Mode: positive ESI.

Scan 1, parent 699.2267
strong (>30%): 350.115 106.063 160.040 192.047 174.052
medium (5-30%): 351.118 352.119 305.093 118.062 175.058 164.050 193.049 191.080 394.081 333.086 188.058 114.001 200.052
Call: Composition C32H39N6O8S2+; not identified further. Class: Lactams. Estimated probability 1.00. tR 3.1 min.
Assigned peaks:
- 114.001 = C4H4NOS+
- 191.080 = C10H11N2O2+
- 192.047 = C10H10NOS+

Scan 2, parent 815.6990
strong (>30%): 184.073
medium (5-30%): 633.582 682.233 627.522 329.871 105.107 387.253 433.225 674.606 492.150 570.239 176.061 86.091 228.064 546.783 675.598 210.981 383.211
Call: sphingomyelin; SM 42:1;O2; C47H95N2O6P; [M+H]+. Only the total of carbons and double bonds is known. tR 6.4 min.
Assigned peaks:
- 627.522 = C36H72N2O4P+
- 675.598 = C40H84O5P+

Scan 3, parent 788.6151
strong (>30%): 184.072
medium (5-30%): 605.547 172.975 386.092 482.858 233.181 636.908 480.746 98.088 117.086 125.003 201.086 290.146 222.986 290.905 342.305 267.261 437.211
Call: Lipid: PC 36:1 (C44H86NO8P, [M+H]+). tR 6.8 min.
Assigned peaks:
- 605.547 = C39H73O4+

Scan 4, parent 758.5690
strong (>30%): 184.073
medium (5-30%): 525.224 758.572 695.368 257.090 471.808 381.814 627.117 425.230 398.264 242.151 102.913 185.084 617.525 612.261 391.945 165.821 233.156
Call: phosphatidylcholine; PC 34:2; C42H80NO8P; [M+H]+. tR 6.9 min.
Assigned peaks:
- 242.151 = C9H25NO4P+
- 398.264 = C18H41NO6P+
- 425.230 = C19H38O8P+
- 617.525 = C36H74O5P+
- 758.572 = C42H81NO8P+ (precursor)

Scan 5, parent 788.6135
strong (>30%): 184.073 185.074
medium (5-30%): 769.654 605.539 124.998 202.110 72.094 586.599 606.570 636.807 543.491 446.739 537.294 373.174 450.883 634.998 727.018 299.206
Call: [M+H]+ of PC 36:1, C44H86NO8P (rule-based lipid annotation). tR 7.0 min.
Assigned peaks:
- 373.174 = C18H30O6P+
- 543.491 = C33H68O3P+

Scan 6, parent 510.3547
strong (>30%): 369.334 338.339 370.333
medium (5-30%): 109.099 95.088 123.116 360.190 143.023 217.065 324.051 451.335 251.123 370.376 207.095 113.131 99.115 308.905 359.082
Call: [M+H]+ of LPE 20:0, C25H52NO7P (rule-based lipid annotation). tR 8.1 min.
Assigned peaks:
- 113.131 = C8H17+
- 123.116 = C9H15+
- 338.339 = C22H44NO+
- 369.334 = C23H45O3+
- 370.333 = C22H44NO3+

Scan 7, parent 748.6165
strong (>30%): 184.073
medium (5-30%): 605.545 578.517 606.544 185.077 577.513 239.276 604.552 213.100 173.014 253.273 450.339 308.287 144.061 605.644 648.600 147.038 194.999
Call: [M+H]+ of PC O-34:0, C42H86NO7P (rule-based lipid annotation). tR 8.2 min.
Assigned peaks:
- 648.600 = C38H83NO4P+

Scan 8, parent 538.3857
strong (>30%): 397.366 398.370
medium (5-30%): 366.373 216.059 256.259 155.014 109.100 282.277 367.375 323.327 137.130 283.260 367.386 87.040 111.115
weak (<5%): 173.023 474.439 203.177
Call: Lipid: LPE 22:0 (C27H56NO7P, [M+H]+). The spectrum gives chain length, not branching or attachment site. tR 8.9 min.
Assigned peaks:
- 109.100 = C8H13+
- 203.177 = C15H23+
- 282.277 = C18H36NO+
- 323.327 = C22H43O+
- 366.373 = C24H48NO+
- 397.366 = C25H49O3+

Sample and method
Study organism: Homo sapiens
MS platform: maXis
Preparation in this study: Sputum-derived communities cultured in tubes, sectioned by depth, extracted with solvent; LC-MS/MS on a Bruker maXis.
This injection: material: sputum culture section; treatment: untreated
Dataset: 3D WinCF Tubes
